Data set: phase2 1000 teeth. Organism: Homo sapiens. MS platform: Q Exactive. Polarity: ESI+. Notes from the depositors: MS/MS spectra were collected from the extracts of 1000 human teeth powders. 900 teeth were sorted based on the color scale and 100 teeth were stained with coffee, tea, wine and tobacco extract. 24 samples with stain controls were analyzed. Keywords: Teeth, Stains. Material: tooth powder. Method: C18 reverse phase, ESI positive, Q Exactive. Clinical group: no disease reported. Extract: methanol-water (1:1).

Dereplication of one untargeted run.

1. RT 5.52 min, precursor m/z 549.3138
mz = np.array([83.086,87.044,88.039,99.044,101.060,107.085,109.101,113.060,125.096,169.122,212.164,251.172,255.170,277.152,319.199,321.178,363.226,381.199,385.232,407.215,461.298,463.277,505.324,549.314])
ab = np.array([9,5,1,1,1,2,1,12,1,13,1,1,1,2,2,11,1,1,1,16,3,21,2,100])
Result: Ion C27H46N2NaO8+, likely [M+Na]+ of C27H46N2O8; structure open. Class: Carboxylic acids and derivatives. Estimated probability 0.91.
Peak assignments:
  83.086: C6H11+
  87.044: C4H7O2+
  107.085: C8H11+
  113.060: C6H9O2+
  125.096: C8H13O+
  169.122: C10H17O2+
  212.164: C12H22NO2+
  251.172: C12H24N2NaO2+
  255.170: C13H23N2O3+
  277.152: C13H22N2NaO3+
  319.199: C16H28N2NaO3+
  321.178: C15H26N2NaO4+
  363.226: C18H32N2NaO4+ (loss of C9H14O4)
  407.215: C19H32N2NaO6+ (loss of C8H14O2)
  461.298: C24H42N2NaO5+ (loss of C3H4O3)
  463.277: C23H40N2NaO6+ (loss of C4H6O2)
  505.324: C26H46N2NaO6+ (loss of CO2)
  549.314: precursor

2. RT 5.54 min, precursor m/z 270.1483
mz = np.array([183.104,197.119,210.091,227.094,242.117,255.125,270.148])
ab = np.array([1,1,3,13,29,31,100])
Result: Ion C17H20NO2+, likely [M+H]+ of C17H19NO2; structure open. Estimated probability 0.77.
Structure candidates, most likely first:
  0.21 ethyl 3-[4-(dimethylamino)phenyl]benzoate, CCOC(=O)c1cccc(-c2ccc(N(C)C)cc2)c1 as [M+H]+
  0.06 ethyl 4-[4-(dimethylamino)phenyl]benzoate, CCOC(=O)c1ccc(-c2ccc(N(C)C)cc2)cc1 as [M+H]+
  0.04 (4-ethoxycarbonylphenyl)-dimethyl-phenylazanium, CCOC(=O)c1ccc([N+](C)(C)c2ccccc2)cc1 as [M]+
  0.69 none of these
Peak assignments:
  210.091: C14H12NO+ (loss of C3H8O)
  227.094: C14H13NO2+•
  242.117: C15H16NO2+ (loss of C2H4)
  255.125: C16H17NO2+•
  270.148: precursor

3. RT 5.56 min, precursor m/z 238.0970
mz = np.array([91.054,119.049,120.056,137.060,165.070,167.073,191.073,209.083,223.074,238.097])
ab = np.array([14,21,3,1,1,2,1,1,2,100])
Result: Ion C14H12N3O+, likely [M+H]+ of C14H11N3O; structure open. Class: Azoles. Estimated probability 0.94.
Structure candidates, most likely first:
  0.15 2-(benzotriazol-2-yl)-4-ethenylphenol, C=Cc1ccc(O)c(-n2nc3ccccc3n2)c1 as [M+H]+
  0.09 2-(benzotriazol-2-yl)-6-ethenylphenol, C=Cc1cccc(-n2nc3ccccc3n2)c1O as [M+H]+
  0.03 2-(benzotriazol-2-yl)-5-ethenylphenol, C=Cc1ccc(-n2nc3ccccc3n2)c(O)c1 as [M+H]+
  0.03 2-(benzotriazol-2-yl)-4-(2-hydroxyethyl)phenol, OCCc1ccc(O)c(-n2nc3ccccc3n2)c1 as [M+H-H2O]+
  0.03 4-(benzotriazol-2-yl)-2-ethenylphenol, C=Cc1cc(-n2nc3ccccc3n2)ccc1O as [M+H]+
  0.67 none of these
Peak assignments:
  91.054: C7H7+ (loss of C7H5N3O)
  119.049: C8H7O+ (loss of C6H5N3)
  120.056: C6H6N3+ (loss of C8H6O)
  238.097: precursor

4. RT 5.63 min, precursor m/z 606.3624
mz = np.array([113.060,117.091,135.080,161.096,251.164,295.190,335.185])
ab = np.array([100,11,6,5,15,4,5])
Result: Ion C33H52NO9+, likely [M+NH4]+ of C33H48O9; structure open. Estimated probability 0.95.
Structure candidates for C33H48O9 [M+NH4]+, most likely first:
  0.09 C=C(C)C(=O)OCCOCCOCCOc1ccc(C(C)(C)c2ccc(OCCOCCOCCOCC)cc2)cc1 (in silico)
  0.04 C=C(C)C(=O)OCCOCCOCCOCCOc1ccc(C(C)(C)c2ccc(OCCOCCOCC)cc2)cc1 (in silico)
  0.87 none of these
Peak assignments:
  113.060: C6H9O2+
  117.091: C6H13O2+
  135.080: C9H11O+
  161.096: C11H13O+
  251.164: C15H23O3+
  335.185: C19H27O5+

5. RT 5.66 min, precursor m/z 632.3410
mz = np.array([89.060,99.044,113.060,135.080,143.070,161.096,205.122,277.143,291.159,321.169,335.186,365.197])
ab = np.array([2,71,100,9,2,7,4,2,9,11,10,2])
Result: Ion C34H50NO10+, likely [M+NH4]+ of C34H46O10; structure open. Estimated probability 0.98.
Structure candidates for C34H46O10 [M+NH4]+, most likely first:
  0.16 C=CC(=O)OCCOCCOCCOc1ccc(C(C)(C)c2ccc(OCCOCCOCCOC(=O)C(=C)C)cc2)cc1 (in silico)
  0.84 none of these
Peak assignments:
  99.044: C5H7O2+
  113.060: C6H9O2+
  135.080: C9H11O+
  161.096: C11H13O+
  291.159: C17H23O4+
  321.169: C18H25O5+
  335.186: C19H27O5+

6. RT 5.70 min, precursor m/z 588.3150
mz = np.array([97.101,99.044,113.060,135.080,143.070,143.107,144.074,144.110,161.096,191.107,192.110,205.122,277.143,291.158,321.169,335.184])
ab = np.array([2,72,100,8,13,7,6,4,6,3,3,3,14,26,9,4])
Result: Ion C32H46NO9+, likely [M+NH4]+ of C32H42O9; structure open. Class: Benzene and substituted derivatives. Estimated probability 0.95.
Structure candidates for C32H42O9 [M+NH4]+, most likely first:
  0.06 C=CC(=O)OCCOCCOc1ccc(C(C)(C)c2ccc(OCCOCCOCCOC(=O)C(=C)C)cc2)cc1 (in silico)
  0.04 C=CC(=O)OCCOCCOCCOc1ccc(C(C)(C)c2ccc(OCCOCCOC(=O)C(=C)C)cc2)cc1 (in silico)
  0.90 none of these
Peak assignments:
  99.044: C5H7O2+
  113.060: C6H9O2+
  135.080: C9H11O+
  143.070: C7H11O3+
  143.107: C8H15O2+
  161.096: C11H13O+
  277.143: C16H21O4+
  291.158: C17H23O4+
  321.169: C18H25O5+

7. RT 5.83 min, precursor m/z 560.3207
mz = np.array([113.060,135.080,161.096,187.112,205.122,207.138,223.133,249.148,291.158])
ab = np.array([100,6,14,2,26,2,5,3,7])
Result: Ion C31H46NO8+, likely [M+NH4]+ of C31H42O8; structure open. Class: Benzene and substituted derivatives. Estimated probability 0.97.
Peak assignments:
  113.060: C6H9O2+
  135.080: C9H11O+
  161.096: C11H13O+
  205.122: C13H17O2+
  223.133: C13H19O3+
  291.158: C17H23O4+

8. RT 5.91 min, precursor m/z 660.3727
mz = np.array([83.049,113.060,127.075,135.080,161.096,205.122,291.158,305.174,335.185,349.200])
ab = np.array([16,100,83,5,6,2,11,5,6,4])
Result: Ion C36H54NO10+, likely [M+NH4]+ of C36H50O10; structure open. Class: Benzene and substituted derivatives. Estimated probability 0.97.
Peak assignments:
  83.049: C5H7O+
  113.060: C6H9O2+
  127.075: C7H11O2+
  135.080: C9H11O+
  161.096: C11H13O+
  291.158: C17H23O4+
  305.174: C18H25O4+
  335.185: C19H27O5+
  349.200: C20H29O5+
